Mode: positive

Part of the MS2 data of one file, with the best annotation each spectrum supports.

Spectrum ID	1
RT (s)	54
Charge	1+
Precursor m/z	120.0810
120.082[1000] C8H10N+ (precursor)
77.039[935] C6H5+ (loss of C2H5N)
103.055[783] C8H7+ (loss of NH3)
51.023[563] C4H3+ (loss of C4H7N)
91.055[307] C7H7+ (loss of CH3N)
50.015[234] C4H2+•
Call: The ion is C8H10N+. Class: Benzene and substituted derivatives. Possibly formed in the source. Confidence 1.00.

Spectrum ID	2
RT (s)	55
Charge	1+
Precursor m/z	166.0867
120.081[1000] C8H10N+ phenylalanine immonium
103.055[312] C8H7+ (loss of CH5NO2)
77.039[287] C6H5+ phenyl
51.023[83] C4H3+
91.055[76] C7H7+ benzyl/tropylium
79.054[33]
93.070[33]
166.087[29] C9H12NO2+ (precursor)
105.045[22]
50.015[21]
Call: Phenylalanine, NC(Cc1ccccc1)C(=O)O; C9H11NO2, [M+H]+. No standard was run. Class: Carboxylic acids and derivatives. Confidence 0.93.
Possible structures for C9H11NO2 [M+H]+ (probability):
- Phenylalanine, NC(Cc1ccccc1)C(=O)O (93%)
- not listed (7%)

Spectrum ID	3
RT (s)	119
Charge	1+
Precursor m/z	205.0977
146.061[1000] C9H8NO+ (loss of C2H5NO)
118.066[828] C8H8N+ (*c1c[nH]c2ccccc12)
188.072[780]
115.055[573] C9H7+ (loss of C2H6N2O2)
117.058[389] C8H7N+•
144.081[298] C10H10N+ (loss of CH3NO2)
143.073[298] C10H9N+•
91.055[240] C7H7+
142.065[200] C10H8N+ (loss of CH5NO2)
130.065[188] C9H8N+ indolylmethyl (quinolinium)
Call: Neutral formula C11H12N2O2 ([M+H]+); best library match Tryptophan, SMILES NC(Cc1c[nH]c2ccccc12)C(=O)O. Class: Indoles and derivatives.

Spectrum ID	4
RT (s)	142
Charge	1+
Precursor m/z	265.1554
177.056[1000] C10H9O3+ feruloyl acylium
145.029[709] C9H5O2+
117.034[432] C8H5O+
89.039[312] C7H5+
149.060[174] C9H9O2+ (*C=Cc1ccc(O)c(OC)c1)
265.156[99] C14H21N2O3+ (precursor)
134.036[85]
72.081[58] C4H10N+ (*CCCCN)
78.046[53]
63.023[40]
Call: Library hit: Feruloylputrescine; C14H20N2O3; [M+H]+; COc1cc(C=CC(=O)NCCCCN)ccc1O. (Phenylpropanoids and polyketides / Cinnamic acids and derivatives)

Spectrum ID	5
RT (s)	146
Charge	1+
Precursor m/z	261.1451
84.045[1000] C4H6NO+
86.097[790] C5H12N+
132.102[424] C6H14NO2+
261.146[254] C11H21N2O5+ (precursor)
198.113[251] C10H16NO3+ (loss of CH5NO2)
244.120[203]
56.049[171] C3H6N+
130.051[164] C5H8NO3+
Call: gamma-Glutamylleucine, C11H20N2O5, [M+H]+, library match (level 2). SMILES CC(C)CC(NC(=O)CCC(N)C(=O)O)C(=O)O Stereochemistry is not determined. Belongs to Carboxylic acids and derivatives.

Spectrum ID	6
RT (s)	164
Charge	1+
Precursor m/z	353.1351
271.109[1000] C15H15N2O3+ (loss of CH6O4)
243.114[343] C14H15N2O2+
317.116[248]
335.125[223] C16H19N2O6+ (loss of H2O)
299.103[202] C16H15N2O4+ (loss of 3 H2O)
215.119[164] C13H15N2O+
290.104[141] C15H16NO5+ (loss of CH5NO2)
257.092[136] C14H13N2O3+ (loss of C2H8O4)
306.099[134] C15H16NO6+ (loss of CH5NO)
227.083[128] C13H11N2O2+
Call: Ion C16H21N2O7+, likely [M+H]+ of C16H20N2O7; structure open. Confidence 0.77.

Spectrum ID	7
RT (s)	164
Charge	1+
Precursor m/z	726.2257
163.040[1000] C9H7O3+
355.106[623] C19H17NO6+•
145.029[36]
135.044[26]
372.130[22]
Call: The ion is C32H40NO18+. Another ion of the same compound would help confirm this. Confidence 0.96.

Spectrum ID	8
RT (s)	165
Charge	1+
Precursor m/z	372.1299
163.039[1000] C9H7O3+
135.044[153] C8H7O2+
145.028[129] C9H5O2+
117.033[95] C8H5O+
355.105[62] C16H19O9+ (loss of NH3)
89.039[59] C7H5+
Call: Ion C16H22NO9+, likely [M+NH4]+ of C16H18O9; structure open. Class: Cinnamic acids and derivatives. Confidence 0.99.
Possible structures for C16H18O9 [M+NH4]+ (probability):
- Chlorogenic Acid, O=C(C=Cc1ccc(O)c(O)c1)OC1CC(O)(C(=O)O)CC(O)C1O (10%)
- not listed (90%)

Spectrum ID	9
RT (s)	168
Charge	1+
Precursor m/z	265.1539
177.055[1000] C10H9O3+ feruloyl acylium
145.029[630] C9H5O2+
117.033[375] C8H5O+
89.039[261] C7H5+
149.060[156] C9H9O2+ (*C=Cc1ccc(O)c(OC)c1)
265.156[108] C14H21N2O3+ (precursor)
134.036[73]
248.129[48] C14H18NO3+ (loss of NH3)
78.046[42]
63.023[33]
Call: Level 2: Feruloylputrescine | C14H20N2O3 | [M+H]+ | COc1cc(C=CC(=O)NCCCCN)ccc1O. (Phenylpropanoids and polyketides > Cinnamic acids and derivatives)

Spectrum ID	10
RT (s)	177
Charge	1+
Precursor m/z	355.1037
163.041[1000]
135.045[206] C8H7O2+
145.030[163] C9H5O2+
117.034[142] C8H5O+
89.039[103] C7H5+
Call: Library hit: Chlorogenic Acid; C16H18O9; [M+H]+; O=C(C=Cc1ccc(O)c(O)c1)OC1CC(O)(C(=O)O)CC(O)C1O. The spectrum does not separate it from Cryptochlorogenic acid (O=C(C=Cc1ccc(O)c(O)c1)OC1C(O)CC(O)(C(=O)O)CC1O). (Organic oxygen compounds > Organooxygen compounds)

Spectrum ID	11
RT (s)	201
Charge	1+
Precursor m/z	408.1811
162.022[1000] C5H8NO3S+
262.113[549] C11H20NO4S+
408.183[513] C16H30N3O7S+ (precursor)
116.016[389] C4H6NOS+
159.085[344] C8H15OS+
333.150[306] C14H25N2O5S+ (loss of C2H5NO2)
279.139[304] C11H23N2O4S+
144.012[249] C5H6NO2S+
83.086[148] C6H11+
55.054[143] C4H7+
Call: Ion C16H30N3O7S+, likely [M+H]+ of C16H29N3O7S; structure open. Class: Carboxylic acids and derivatives. Confidence 0.99.
Possible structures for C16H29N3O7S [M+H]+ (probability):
- CCCC(CCO)SCC(NC(=O)CCC(N)C(=O)O)C(=O)NCC(=O)O (30%)
- not listed (70%)

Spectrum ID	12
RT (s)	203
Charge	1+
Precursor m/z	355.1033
163.040[1000] C9H7O3+
135.044[247] C8H7O2+
145.029[203] C9H5O2+
117.034[182] C8H5O+
89.039[131] C7H5+
107.049[21] C7H7O+
Call: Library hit: Chlorogenic Acid; C16H18O9; [M+H]+; O=C(C=Cc1ccc(O)c(O)c1)OC1CC(O)(C(=O)O)CC(O)C1O. The isomer Cryptochlorogenic acid (O=C(C=Cc1ccc(O)c(O)c1)OC1C(O)CC(O)(C(=O)O)CC1O) fits about as well. Compound class: Organic oxygen compounds / Organooxygen compounds.

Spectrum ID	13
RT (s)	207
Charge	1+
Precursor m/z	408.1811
162.024[1000] C8H6N2S+•
159.086[435]
262.115[416] C14H18N2OS+•
116.017[401] C4H6NOS+
408.186[349]
279.142[250]
144.013[247] C5H6NO2S+
333.153[174] C13H23N3O7+•
83.086[157] C6H11+
55.055[156] C4H7+
Call: Ion C16H30N3O7S+, likely [M+H]+ of C16H29N3O7S; structure open. Class: Carboxylic acids and derivatives. Confidence 0.99.
Possible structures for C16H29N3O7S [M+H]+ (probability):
- CCCC(CCO)SCC(NC(=O)CCC(N)C(=O)O)C(=O)NCC(=O)O (30%)
- not listed (70%)

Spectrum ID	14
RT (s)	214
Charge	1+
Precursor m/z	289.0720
153.020[1000] C7H5O4+
215.071[680] C13H11O3+ (loss of C2H2O3)
149.024[533] C8H5O3+
107.049[347] C7H7O+
243.067[273]
197.060[139] C13H9O2+ (loss of C2H4O4)
Call: Dihydrokaempferol, C15H12O6, [M+H]+, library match (level 2). SMILES O=C1c2c(O)cc(O)cc2OC(c2ccc(O)cc2)C1O. Belongs to Phenylpropanoids and polyketides > Flavonoids.

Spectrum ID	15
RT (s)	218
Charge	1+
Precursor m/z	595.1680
595.167[1000] C27H31O15+ (precursor)
457.114[736] C23H21O10+
577.157[604] C27H29O14+ (loss of H2O)
325.072[555] C18H13O6+
379.083[396]
337.072[379] C19H13O6+
559.147[333] C27H27O13+ (loss of 2 H2O)
295.061[295] C17H11O5+
409.093[291]
475.124[257] C23H23O11+
Call: C27H30O15, seen as [M+H]+. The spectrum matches Vicenin 2, O=c1cc(-c2ccc(O)cc2)oc2c(C3OC(CO)C(O)C(O)C3O)c(O)c(C3OC(CO)C(O)C(O)C3O)c(O)c12 (MSI level 2). Ambiguous: 5,7-dihydroxy-3-(4-hydroxyphenyl)-6,8-bis[3,4,5-trihydroxy-6-(hydroxymethyl)oxan-2-yl]chromen-4-one (O=c1c(-c2ccc(O)cc2)coc2c(C3OC(CO)C(O)C(O)C3O)c(O)c(C3OC(CO)C(O)C(O)C3O)c(O)c12) fits too.

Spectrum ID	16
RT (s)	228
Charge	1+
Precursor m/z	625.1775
625.180[1000] C28H33O16+ (precursor)
487.126[852] C24H23O11+
355.083[694] C19H15O7+
607.169[683] C28H31O15+ (loss of H2O)
409.094[507]
367.083[442] C20H15O7+
589.159[393] C28H29O14+ (loss of 2 H2O)
439.104[358]
325.072[352] C18H13O6+
469.115[341]
Call: The ion is C28H33O16+. Confidence 1.00.

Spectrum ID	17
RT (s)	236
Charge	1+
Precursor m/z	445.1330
177.055[1000] C10H9O3+
145.028[474] C9H5O2+
117.033[190] C8H5O+
149.059[88] C9H9O2+
89.038[43] C7H5+
Call: Ion C19H25O12+, likely [M+H]+ of C19H24O12; structure open. Class: Organooxygen compounds. Confidence 0.98.

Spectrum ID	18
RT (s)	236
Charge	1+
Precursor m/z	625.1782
487.125[1000] C24H23O11+
625.180[966] C28H33O16+ (precursor)
355.083[858] C19H15O7+
607.169[619] C28H31O15+ (loss of H2O)
409.093[600]
367.083[571] C20H15O7+
325.072[449] C18H13O6+
589.158[421] C28H29O14+ (loss of 2 H2O)
439.103[416]
469.115[399]
Call: The ion is C28H33O16+. Confidence 1.00.

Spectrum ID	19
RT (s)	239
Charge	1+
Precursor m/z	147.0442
91.055[1000] C7H7+ (loss of C2O2)
119.050[742] C8H7O+ (loss of CO)
65.039[693] C5H5+ (loss of C4H2O2)
147.046[417] C9H7O2+ (precursor)
Call: The ion is C9H7O2+. Confidence 1.00.

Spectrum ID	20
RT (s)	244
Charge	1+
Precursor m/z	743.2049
303.051[1000] C15H11O7+
465.103[69] C21H21O12+
743.204[58] C32H39O20+ (precursor)
611.161[45] C27H31O16+
Call: The ion is C32H39O20+. Confidence 1.00.
